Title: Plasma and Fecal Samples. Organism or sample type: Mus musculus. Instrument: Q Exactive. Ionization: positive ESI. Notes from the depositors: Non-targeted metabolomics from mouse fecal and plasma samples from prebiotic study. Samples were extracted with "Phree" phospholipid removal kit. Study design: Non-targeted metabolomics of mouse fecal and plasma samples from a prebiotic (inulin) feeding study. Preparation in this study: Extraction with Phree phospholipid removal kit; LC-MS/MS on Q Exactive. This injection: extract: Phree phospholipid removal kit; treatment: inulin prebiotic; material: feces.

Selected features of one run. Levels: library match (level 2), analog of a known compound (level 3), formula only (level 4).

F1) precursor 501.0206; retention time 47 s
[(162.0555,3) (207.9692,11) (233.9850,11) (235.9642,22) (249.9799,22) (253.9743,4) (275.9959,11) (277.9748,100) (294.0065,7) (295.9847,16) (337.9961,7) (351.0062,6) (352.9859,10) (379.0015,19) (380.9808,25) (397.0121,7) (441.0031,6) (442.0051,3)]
Unassigned.

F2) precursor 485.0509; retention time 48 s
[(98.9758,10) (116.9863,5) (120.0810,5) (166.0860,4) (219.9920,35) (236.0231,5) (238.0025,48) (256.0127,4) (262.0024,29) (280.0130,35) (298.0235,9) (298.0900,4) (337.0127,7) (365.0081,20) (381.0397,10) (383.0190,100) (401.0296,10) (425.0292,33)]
Unassigned.

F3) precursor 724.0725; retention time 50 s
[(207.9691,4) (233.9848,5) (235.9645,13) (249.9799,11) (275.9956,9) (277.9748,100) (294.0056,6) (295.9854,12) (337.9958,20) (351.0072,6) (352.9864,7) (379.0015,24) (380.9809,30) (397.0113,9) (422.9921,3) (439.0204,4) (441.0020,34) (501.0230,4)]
Unassigned.

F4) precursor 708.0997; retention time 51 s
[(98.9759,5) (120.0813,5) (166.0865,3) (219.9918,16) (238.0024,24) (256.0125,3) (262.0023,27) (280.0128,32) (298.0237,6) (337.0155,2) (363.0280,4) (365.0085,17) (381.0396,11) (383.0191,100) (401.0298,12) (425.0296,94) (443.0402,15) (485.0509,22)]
Not annotated.

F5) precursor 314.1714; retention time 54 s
[(84.0815,8)(C5H10N+) (95.0610,9)(C5H7N2+) (110.0717,27)(C5H8N3+) (112.0876,5)(C5H10N3+) (116.0710,31)(C5H10NO2+ loss of C9H14N2O3) (127.0866,5)(C6H11N2O+ loss of C8H13NO4) (155.0812,6)(C7H11N2O2+ loss of C7H13NO3) (156.0770,6)(C6H10N3O2+ loss of C8H14O3) (171.1132,8)(C8H15N2O2+ loss of C6H9NO3) (173.0923,9)(C7H13N2O3+ loss of C7H11NO2) (173.1288,6)(C8H17N2O2+ loss of C6H7NO3) (199.1086,6)(C9H15N2O3+ loss of C5H9NO2) (213.1239,8)(C10H17N2O3+ loss of C4H7NO2) (253.1542,5)(C13H21N2O3+ loss of CH3NO2) (268.1657,46)(C13H22N3O3+ loss of CH2O2) (296.1612,6)(C14H22N3O4+ loss of H2O) (297.1802,7) (314.1730,100)(C14H24N3O5+ precursor)]
Ion C14H24N3O5+, likely [M+H]+ of C14H23N3O5; structure open.
Candidates for C14H23N3O5 [M+H]+, with the chance of each: 0.41 Thr-Pro-Pro, CC(O)C(N)C(=O)N1CCCC1C(=O)N1CCCC1C(=O)O; 0.04 Pro-Thr-Pro, CC(O)C(NC(=O)C1CCCN1)C(=O)N1CCCC1C(=O)O; 0.55 something else

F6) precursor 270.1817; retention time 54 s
[(110.0718,12)(C5H8N3+ loss of C8H16O3) (156.0770,4)(C6H10N3O2+ loss of C7H14O) (163.1231,5)(C10H15N2+ loss of C3H9NO3) (217.1341,2) (224.1760,7)(C12H22N3O+ loss of CH2O2) (235.1445,6)(C13H19N2O2+ loss of H2O + NH3) (252.0854,2) (253.1549,100)(C13H21N2O3+ loss of NH3) (270.1814,65)(C13H24N3O3+ precursor)]
Best ion formula, uncertain: C13H24N3O3+.
Candidates for C13H23N3O3 [M+H]+, with the chance of each: 0.07 O=C(O)C(Cc1cnc[nH]1)NCCCCCCCO (in silico); 0.03 CC(CCCCCO)NC(Cc1cnc[nH]1)C(=O)O (in silico); 0.90 something else

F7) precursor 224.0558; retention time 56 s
[(132.0810,18) (134.0602,2) (162.0551,100)(C9H8NO2+ loss of CH2O3) (178.0864,34)]
Ion C10H10NO5+, likely [M+H]+ of C10H9NO5; structure open.
Candidates for C10H9NO5 [M+H]+, with the chance of each: 0.40 2,3-dihydro-3,5-dihydroxy-2-oxo-3-indoleacetic acid, O=C(O)CC1(O)C(=O)Nc2ccc(O)cc21; 0.05 CC1(OC(=O)O)CC2=CC(=O)C(=O)C=C2N1; 0.04 4,6-dihydroxy-2-oxo-1,3-dihydroquinoline-4-carboxylic acid, O=C1CC(O)(C(=O)O)c2cc(O)ccc2N1; 0.51 something else

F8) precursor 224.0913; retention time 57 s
[(132.0810,22)(C9H10N+ loss of C2H4O4) (134.0603,2) (162.0551,100)(C9H8NO2+ loss of C2H6O2) (178.0864,41)(C10H12NO2+ loss of CH2O2) (224.0918,5)(C11H14NO4+ precursor)]
Composition C11H14NO4+; not identified further. Possibly formed in the source.

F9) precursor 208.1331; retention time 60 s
[(79.0550,2)(C6H7+ loss of C6H11NO2) (84.0814,1)(C5H10N+ loss of C7H8O2) (84.9604,6) (103.0548,12)(C8H7+ loss of C4H11NO2) (107.0496,9)(C7H7O+ loss of C5H11NO) (116.0499,2) (120.0812,2)(C8H10N+ loss of C4H8O2) (131.0494,27)(C9H7O+ loss of C3H11NO) (143.9969,2) (144.0447,5) (146.0603,2)(C9H8NO+ loss of C3H10O) (149.0599,9)(C9H9O2+ loss of C3H9N) (162.0552,21) (162.0914,6)(C10H12NO+ loss of C2H6O) (190.0500,10) (190.0856,4) (191.1184,2) (208.1333,100)(C12H18NO2+ precursor)]
Composition C12H18NO2+; not identified further.

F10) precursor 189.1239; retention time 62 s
[(75.0560,7)(C2H7N2O+ loss of C6H10O2) (84.0815,2) (86.0971,100)(C5H12N+ loss of C3H5NO3) (97.1017,2) (125.0964,3) (130.0502,3) (132.1022,67)(C6H14NO2+ loss of C2H3NO) (143.1181,63)(C7H15N2O+ loss of CH2O2) (189.1235,11)(C8H17N2O3+ precursor)]
Ion C8H17N2O3+, likely [M+H]+ of C8H16N2O3; structure open.
Candidates for C8H16N2O3 [M+H]+, with the chance of each: 0.15 Gly-Ile, CCC(C)C(NC(=O)CN)C(=O)O; 0.12 Gly-Leu, CC(C)CC(NC(=O)CN)C(=O)O; 0.73 something else

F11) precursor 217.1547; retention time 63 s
[(100.0762,30)(C5H10NO+ loss of C5H11NO2) (118.0866,12)(C5H12NO2+ loss of C5H9NO) (154.1227,33)(C9H16NO+ loss of CH5NO2) (199.0539,10) (200.1283,100)(C10H18NO3+ loss of NH3) (217.1542,23)(C10H21N2O3+ precursor)]
Ion C10H21N2O3+, likely [M+H]+ of C10H20N2O3; structure open.
Candidates for C10H20N2O3 [M+H]+, with the chance of each: 0.15 2-(5-aminopentanoylamino)-3-methylbutanoic acid, CC(C)C(NC(=O)CCCCN)C(=O)O; 0.85 something else

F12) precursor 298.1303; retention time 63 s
[(84.0814,13) (91.0547,11)(C7H7+) (120.0811,34)(C8H10N+ loss of C6H10O6) (130.0653,9)(C9H8N+ loss of C5H12O6) (130.0864,9) (131.0580,11) (132.0809,18)(C9H10N+ loss of C5H10O6) (144.0809,9)(C10H10N+ loss of C4H10O6) (152.0378,20) (156.0811,10)(C11H10N+ loss of C3H10O6) (166.0863,13)(C9H12NO2+ loss of C5H8O4) (198.0915,12)(C13H12NO+ loss of CH8O5) (216.1020,13)(C13H14NO2+ loss of CH6O4) (234.1126,81)(C13H16NO3+ loss of CH2O2 + H2O) (252.1228,16)(C13H18NO4+ loss of CH2O2) (262.1076,62)(C14H16NO4+ loss of 2 H2O) (280.1180,100)(C14H18NO5+ loss of H2O) (298.1295,21)(C14H20NO6+ precursor)]
Level 3: related to the [M+H]+ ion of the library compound, O=CC(NC(Cc1ccccc1)C(=O)O)C(O)C(O)C(O)CO, with -CH2O (-30.0106 Da). Likely C14H19NO6, observed as [M+H]+. The link is tentative.

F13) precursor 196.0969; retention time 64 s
[(96.0450,46)(C5H6NO+ loss of C5H8O2) (110.0605,2)(C6H8NO+ loss of C4H6O2) (113.9641,2) (118.0654,2)(C8H8N+ loss of C2H6O3) (122.0604,4)(C7H8NO+ loss of C3H6O2) (136.0758,5)(C8H10NO+ loss of C2H4O2) (137.0714,2) (146.0602,33)(C9H8NO+ loss of CH6O2) (147.0444,3)(C9H7O2+ loss of CH7NO) (150.0551,5)(C8H8NO2+ loss of C2H6O) (150.0915,10)(C9H12NO+ loss of CH2O2) (167.0704,6)(C9H11O3+ loss of CH3N) (168.0655,4)(C8H10NO3+ loss of C2H4) (168.1021,8)(C9H14NO2+ loss of CO) (178.0481,3) (178.0863,20)(C10H12NO2+ loss of H2O) (179.1181,10) (196.0971,100)(C10H14NO3+ precursor)]
Composition C10H14NO3+; not identified further.

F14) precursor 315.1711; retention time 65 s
[(84.0814,92)(C5H10N+) (86.0971,3) (116.0711,2) (130.0865,34)(C6H12NO2+ loss of C12H11NO) (186.0916,100)(C12H12NO+ loss of C6H11NO2) (226.0164,2) (244.0267,3) (270.1492,21)(C17H20NO2+ loss of CH3NO) (292.0484,6) (315.1707,100)(C18H23N2O3+ precursor)]
Composition C18H23N2O3+; not identified further.

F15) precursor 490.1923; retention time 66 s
[(85.0292,8)(C4H5O2+) (97.0291,6)(C5H5O2+) (99.0444,4) (120.0811,19)(C8H10N+) (127.0394,7)(C6H7O3+) (132.0810,13)(C9H10N+) (145.0500,4)(C6H9O4+) (166.0864,26)(C9H12NO2+) (178.0868,9)(C10H12NO2+) (244.0970,14)(C14H14NO3+) (246.1125,5)(C14H16NO3+) (251.1002,4) (264.1234,24)(C14H18NO4+) (282.1334,4)(C14H20NO5+) (292.1182,41)(C15H18NO5+ loss of C6H14O7) (310.1287,100)(C15H20NO6+ loss of C6H12O6) (454.1694,5) (472.1826,12)(C21H30NO11+ loss of H2O)]
Composition C21H32NO12+; not identified further.

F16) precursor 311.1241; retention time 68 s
[(84.0451,34)(C4H6NO+) (84.0815,16) (119.0494,14)(C8H7O+ loss of C6H12N2O5) (122.0273,9) (123.0444,20)(C7H7O2+ loss of C7H12N2O4) (130.0504,14)(C5H8NO3+ loss of C9H11NO3) (136.0760,95)(C8H10NO+ loss of C6H9NO5) (146.0603,93) (147.0442,15)(C9H7O2+ loss of C5H12N2O4) (165.0549,100)(C9H9O3+ loss of C5H10N2O3) (172.0394,9) (182.0815,90)(C9H12NO3+ loss of C5H7NO3) (202.0862,17)(C12H12NO2+ loss of C2H7NO4) (223.0113,9) (248.0922,12)(C13H14NO4+ loss of CH5NO2) (293.1508,13) (294.0977,13)(C14H16NO6+ loss of NH3) (311.1235,44)(C14H19N2O6+ precursor)]
Tentative: Glutamyltyrosine (C14H18N2O6, [M+H]+), NC(CCC(O)=NC(Cc1ccc(O)cc1)C(=O)O)C(=O)O, or a close isomer.

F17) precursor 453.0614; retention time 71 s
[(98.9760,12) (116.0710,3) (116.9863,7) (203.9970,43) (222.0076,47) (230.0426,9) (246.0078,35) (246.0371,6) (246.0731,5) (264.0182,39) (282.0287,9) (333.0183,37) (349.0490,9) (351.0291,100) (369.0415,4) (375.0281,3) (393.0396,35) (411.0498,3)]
No annotation.

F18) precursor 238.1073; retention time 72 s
[(120.0809,3) (122.0605,4) (124.0396,16)(C6H6NO2+ loss of C6H10O2) (132.0810,81)(C9H10N+ loss of C3H6O4) (138.0532,5) (146.0603,15)(C9H8NO+ loss of C3H8O3) (146.0967,6)(C10H12N+ loss of C2H4O4) (174.0552,27)(C10H8NO2+ loss of C2H8O2) (174.0914,19)(C11H12NO+ loss of CH2O2 + H2O) (178.0865,38)(C10H12NO2+ loss of C2H4O2) (179.0701,9)(C10H11O3+ loss of C2H5NO) (192.0660,4) (192.1021,100)(C11H14NO2+ loss of CH2O2) (194.0454,5)(C9H8NO4+ loss of C3H8) (195.1132,5) (202.0501,24) (220.0960,6) (238.1085,75)(C12H16NO4+ precursor)]
Ion C12H16NO4+, likely [M+H]+ of C12H15NO4; structure open.

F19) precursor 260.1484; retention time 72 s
[(84.0815,14)(C5H10N+ loss of C7H12O5) (86.0971,76)(C5H12N+ loss of C7H10O5) (87.0322,11) (88.0401,22)(C3H6NO2+ loss of C9H16O3) (130.0863,14)(C6H12NO2+ loss of C6H10O3) (132.1021,16)(C6H14NO2+ loss of C6H8O3) (140.0709,11)(C7H10NO2+ loss of C5H12O3) (143.1183,38) (144.1019,22)(C7H14NO2+ loss of C5H8O3) (145.0737,29) (168.0424,11) (196.1329,24)(C11H18NO2+ loss of CH2O2 + H2O) (197.1286,12) (214.1105,21) (214.1440,100)(C11H20NO3+ loss of CH2O2) (242.1020,11) (242.1369,48) (260.1492,56)(C12H22NO5+ precursor)]
Composition C12H22NO5+; not identified further.

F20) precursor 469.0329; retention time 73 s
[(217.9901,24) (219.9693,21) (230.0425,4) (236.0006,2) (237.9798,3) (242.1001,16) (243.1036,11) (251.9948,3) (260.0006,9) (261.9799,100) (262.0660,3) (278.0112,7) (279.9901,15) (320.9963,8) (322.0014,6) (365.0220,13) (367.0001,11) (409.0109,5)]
Unassigned.
